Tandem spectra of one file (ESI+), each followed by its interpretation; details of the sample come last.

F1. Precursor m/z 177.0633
56.9652,3
70.0654,3
87.0441,6 C4H7O2+ (loss of C3H3N2Na)
98.0601,6 C5H8NO+ (loss of C2H2NNaO)
112.0755,3
116.0705,6
117.0543,2
130.0863,2
131.0014,4
131.0186,4
133.0735,100 C6H10N2Na+ (loss of CO2)
134.0769,4
149.0120,14
160.0969,3
167.0226,5
172.9520,7
177.0636,17 C7H10N2NaO2+ precursor
Ion C7H10N2NaO2+, likely [M+Na]+ of C7H10N2O2; structure open. Another ion of the same compound would help confirm this. RT 18 s.

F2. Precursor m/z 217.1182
70.0654,25 C4H8N+
74.0603,34 C3H8NO+
82.0650,6 C5H8N+
84.0807,11 C5H10N+
86.0602,6 C4H8NO+
86.0966,13 C5H12N+
87.0439,6 C4H7O2+
100.0752,11 C5H10NO+
101.0596,10 C5H9O2+
112.0756,6 C6H10NO+
116.0705,79 C5H10NO2+
128.0707,13 C6H10NO2+ (loss of C3H7NO2)
130.0859,7 C6H12NO2+ (loss of C3H5NO2)
137.0593,10 C8H9O2+ (loss of CH8N2O2)
154.0859,7 C8H12NO2+ (loss of CH5NO2)
156.1016,7 C8H14NO2+ (loss of CH3NO2)
157.0969,7 C7H13N2O2+ (loss of C2H4O2)
157.1336,7
158.0813,22 C7H12NO3+ (loss of C2H5NO)
158.1171,6 C8H16NO2+ (loss of CHNO2)
163.0869,13 C9H11N2O+ (loss of 3 H2O)
172.0785,9
172.0961,9 C8H14NO3+ (loss of CH3NO)
181.0975,8 C9H13N2O2+ (loss of 2 H2O)
199.1077,30 C9H15N2O3+ (loss of H2O)
200.0907,6 C9H14NO4+ (loss of NH3)
200.1279,24
217.1179,100 C9H17N2O4+ precursor
Ion C9H17N2O4+, likely [M+H]+ of C9H16N2O4; structure open. Likely class: Carboxylic acids and derivatives. RT 21 s.

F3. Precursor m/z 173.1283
55.0547,3
99.0031,4
101.0710,8 C4H9N2O+ (loss of C4H8O)
113.0709,77 C5H9N2O+ (loss of C3H8O)
117.0696,3
122.0190,9
126.1270,3
145.0644,3
148.9772,4
150.0142,19
154.9414,5
155.1178,100 C8H15N2O+ (loss of H2O)
173.1283,79 C8H17N2O2+ precursor
Ion C8H17N2O2+, likely [M+H]+ of C8H16N2O2; structure open. RT 51 s.
Candidates for C8H16N2O2 [M+H]+, with the chance of each: 1-(3-hydroxybutyl)-1,3-diazinan-2-one, CC(O)CCN1CCCNC1=O: 0.21 | other: 0.79

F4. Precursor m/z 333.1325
101.0120,5
115.8924,7
119.9779,5
123.0441,53 C7H7O2+
141.0426,5
145.0650,21 C10H9O+
149.0597,100 C9H9O2+
157.1021,5 C12H13+
161.0594,13 C10H9O2+
168.1845,5
173.1281,7
179.0707,16 C10H11O3+
187.0757,26 C12H11O2+
205.0857,21 C12H13O3+
213.0895,8
241.0860,40 C15H13O3+ (loss of C3H8O3)
242.0896,7
251.1063,7 C17H15O2+ (loss of CH6O4)
269.0822,10
279.1020,43 C18H15O3+ (loss of 3 H2O)
287.0907,22 C16H15O5+ (loss of C2H6O)
297.1120,68 C18H17O4+ (loss of 2 H2O)
298.1161,9
Composition C18H21O6+; not identified further. RT 157 s.

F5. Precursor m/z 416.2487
52.0576,6
70.9426,6
87.0443,12 C4H7O2+
89.0598,53 C4H9O2+
103.0390,100 C4H7O3+
133.0859,44 C6H13O3+
177.1120,6 C8H17O4+
Ion C17H38NO10+, likely [M+NH4]+ of C17H34O10; structure open. RT 165 s.
Candidates for C17H34O10 [M+NH4]+, with the chance of each: COC(=O)COCCOCCOCCOCCOCCOCCOCCO: 0.37 | O=C(O)CCOCCOCCOCCOCCOCCOCCOCCO: 0.07 | other: 0.56

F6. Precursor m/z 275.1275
107.0492,81 C7H7O+
115.0197,4
125.0596,22 C7H9O2+
169.0859,18 C9H13O3+
231.1012,14 C14H15O3+ (loss of C2H4O)
234.7426,5
257.1177,7 C16H17O3+ (loss of H2O)
275.1276,100 C16H19O4+ precursor
Composition C16H19O4+; not identified further. RT 190 s.

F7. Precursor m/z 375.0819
82.9615,3
122.0002,4
133.1283,4
149.0959,4
331.0926,18 C16H15N2O6+ (loss of CO2)
339.0609,8 C17H11N2O6+ (loss of 2 H2O)
340.0663,4
357.0721,7 C17H13N2O7+ (loss of H2O)
375.0813,100 C17H15N2O8+ precursor
Best formula C17H14N2O8 as [M+H]+; not identified further. RT 203 s.

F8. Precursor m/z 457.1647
60.0237,4
61.9075,4
107.0491,100 C7H7O+
119.0493,10 C8H7O+
123.0432,6 C7H7O2+
135.0441,17 C8H7O2+
147.0440,9 C9H7O2+
188.9078,5
220.1613,4
229.0859,61 C14H13O3+
230.0890,5
257.0809,71 C15H13O4+
258.0848,7
336.1732,5
395.6605,5
399.3105,5
443.1488,4
Composition C28H25O6+; not identified further. RT 218 s.

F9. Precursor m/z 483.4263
69.0699,4 C5H9+
72.0809,12 C4H10N+
104.0216,2
114.1022,16 C5H12N3+
115.0861,5 C5H11N2O+
189.7776,3
276.0286,3
377.3524,4 C24H45N2O+
378.3344,13 C22H42N4O+•
396.3446,5
420.3578,15 C25H46N3O2+ (loss of C2H9NO)
483.4263,100 C27H55N4O3+ precursor
Ion C27H55N4O3+, likely [M+H]+ of C27H54N4O3; structure open. RT 279 s.
Candidates for C27H54N4O3 [M+H]+, with the chance of each: N=C(N)NCCCCNC(=O)CCCCCCCCCCCCCCCCCCCCC(=O)O (in silico): 0.13 | CN(C)C(=N)NCCCCNC(=O)CCCCCCCCCCCCCCCCCCC(=O)O (in silico): 0.08 | other: 0.79

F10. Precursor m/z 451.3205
81.0700,18 C6H9+
93.0700,23 C7H9+
95.0854,11 C7H11+
105.0696,11 C8H9+
107.0855,14 C8H11+
119.0853,21 C9H11+
121.1014,8 C9H13+
133.1010,10 C10H13+
135.0802,10 C9H11O+
145.1010,9 C11H13+
147.1165,10 C11H15+
149.0957,11 C10H13O+
157.1011,13 C12H13+
161.0959,8 C11H13O+
171.1169,14 C13H15+
173.1325,9 C13H17+
175.1479,10 C13H19+
187.1487,12 C14H19+
189.1633,18 C14H21+
199.1479,32 C15H19+
201.1636,24 C15H21+
203.1796,17 C15H23+
215.1429,31 C15H19O+
217.1580,28 C15H21O+
229.1574,8
405.3138,9 C29H41O+ (loss of CH2O2)
433.3129,11
451.3206,100 C30H43O3+ precursor
Composition C30H43O3+; not identified further. Likely class: Prenol lipids. RT 308 s.

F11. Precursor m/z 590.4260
57.0704,16 C4H9+
71.0858,38 C5H11+
85.1011,25 C6H13+
87.0442,12 C4H7O2+
89.0597,100
98.1131,3
107.0696,4 C4H11O3+
121.0648,26 C8H9O+
131.0699,5 C6H11O3+
133.0859,64
147.0800,9 C10H11O+
149.0957,4 C10H13O+
165.0910,17 C10H13O2+
177.1119,16
177.1253,4
209.1160,5
233.8242,3
247.2059,20 C17H27O+
291.2319,27 C19H31O2+
Ion C31H60NO9+, likely [M+NH4]+ of C31H56O9; structure open. Likely class: Phenol ethers. RT 407 s.
Candidates for C31H56O9 [M+NH4]+, with the chance of each: CCCCCCCCCc1ccc(OCCOCCOCCOCCOCCOCCOCCOCCO)cc1: 0.42 | CCCCCCC(C)(C)c1ccc(OCCOCCOCCOCCOCCOCCOCCOCCO)cc1: 0.07 | CCC(C)CCC(CC)c1ccc(OCCOCCOCCOCCOCCOCCOCCOCCO)cc1: 0.03 | other: 0.48

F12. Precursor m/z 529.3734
57.0704,20 C4H9+
60.0621,6
64.0723,6
71.0858,32 C5H11+
85.1012,35 C6H13+
86.0753,6
87.0440,8 C4H7O2+
89.0597,100
93.0700,12 C7H9+
121.0647,44 C8H9O+
133.0860,66
147.0806,12 C10H11O+
165.0905,18 C10H13O2+
177.1127,8
247.2059,20 C17H27O+
291.2314,20 C19H31O2+
509.1012,9
Ion C29H53O8+, likely [M+H]+ of C29H52O8; structure open. Likely class: Phenol ethers. RT 410 s.
Candidates for C29H52O8 [M+H]+, with the chance of each: CCCCCCCCCc1ccc(OCCOCCOCCOCCOCCOCCOCCO)cc1: 0.43 | CCCCCCC(C)(C)c1ccc(OCCOCCOCCOCCOCCOCCOCCO)cc1: 0.05 | CCCCCCCCCc1ccccc1OCCOCCOCCOCCOCCOCCOCCO: 0.03 | other: 0.49

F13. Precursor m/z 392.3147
57.0701,4 C4H9+
69.0698,5 C5H9+
81.0702,4 C6H9+
83.0292,5
107.0491,100 C7H7O+
108.0524,7
133.0648,23 C9H9O+
149.0242,6 C8H5O3+
150.0918,6 C9H12NO+
160.8777,4
168.1019,84 C9H14NO2+
216.8934,6
374.3062,13 C24H40NO2+ (loss of H2O)
392.3168,33 C24H42NO3+ precursor
Ion C24H42NO3+, likely [M+H]+ of C24H41NO3; structure open. Likely class: Benzene and substituted derivatives. RT 411 s.
Candidates for C24H41NO3 [M+H]+, with the chance of each: CCCCCCCCCCCCCCC(=O)NC(CO)Cc1ccc(O)cc1 (in silico): 0.16 | other: 0.84

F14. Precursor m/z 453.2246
91.9331,4
123.0411,4 C5H8NaO2+
181.0493,14 C9H9O4+
203.0313,100 C9H8NaO4+
231.9436,4
270.1469,4
279.1162,5
393.2076,5
436.9142,4
453.2250,95 C25H34NaO6+ precursor
Ion C25H34NaO6+, likely [M+Na]+ of C25H34O6; structure open. RT 421 s.
Candidates for C25H34O6 [M+Na]+, with the chance of each: Myrothecisin C, CC(=O)OC1CC=C2C(CCC(C)C2(C)Cc2c(O)cc(CO)c(C=O)c2O)C1(C)C: 0.16 | Stachybotrysin B, CC(=O)OC1CCC2(C)C(CCC(C)C23Cc2c(O)cc(CO)c(C=O)c2O3)C1(C)C: 0.09 | Hongoquercin B, CC(=O)OC1CCC2(C)C3Cc4c(cc(C)c(C(=O)O)c4O)OC3(C)CCC2C1(C)C: 0.05 | other: 0.70

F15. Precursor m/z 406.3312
107.0490,100 C7H7O+
126.1547,6
133.0650,20 C9H9O+
150.0914,6 C9H12NO+
168.1017,75 C9H14NO2+
248.8841,7
357.1646,6
406.3334,13 C25H44NO3+ precursor
Ion C25H44NO3+, likely [M+H]+ of C25H43NO3; structure open. Likely class: Benzene and substituted derivatives. RT 435 s.
Candidates for C25H43NO3 [M+H]+, with the chance of each: CCCCCCCCCCCCCCCC(=O)NC(CO)Cc1ccc(O)cc1 (in silico): 0.17 | other: 0.83

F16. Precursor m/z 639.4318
72.0811,11 C4H10N+
86.0965,19 C5H12N+
100.1121,100 C6H14N+
140.1435,3
146.1174,4
154.1226,3
172.1332,5 C9H18NO2+
200.1645,2
228.1592,10 C12H22NO3+
285.2170,6 C15H29N2O3+
299.2332,16 C16H31N2O3+
327.2274,16 C17H31N2O4+
328.2299,2
611.4394,6 C32H59N4O7+ (loss of CO)
Ion C33H59N4O8+, likely [M+H]+ of C33H58N4O8; structure open. Likely class: Peptidomimetics. RT 441 s.
Candidates for C33H58N4O8 [M+H]+, with the chance of each: Sporidesmolide-I, CC(C)CC1N=C(O)C(C(C)C)N=C(O)C(C(C)C)OC(=O)C(CC(C)C)N(C)C(=O)C(C(C)C)N=C(O)C(C(C)C)OC1=O: 0.30 | CC(C)CC1NC(=O)C(C(C)C)NC(=O)CC(C)COC(=O)C(CC(C)C)N(C)C(=O)C(C(C)C)NC(=O)C(C(C)C)OC1=O: 0.15 | other: 0.55

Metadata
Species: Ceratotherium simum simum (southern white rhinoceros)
Mass spectrometer: Q Exactive
Preparation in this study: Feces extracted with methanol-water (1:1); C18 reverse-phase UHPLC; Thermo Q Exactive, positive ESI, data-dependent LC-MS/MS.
Sex: male
Extract: methanol-water (1:1)
Health: healthy
Material: feces
Method: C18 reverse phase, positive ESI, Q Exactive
Data set: SD Zoo - Rhino fecal samples 2019
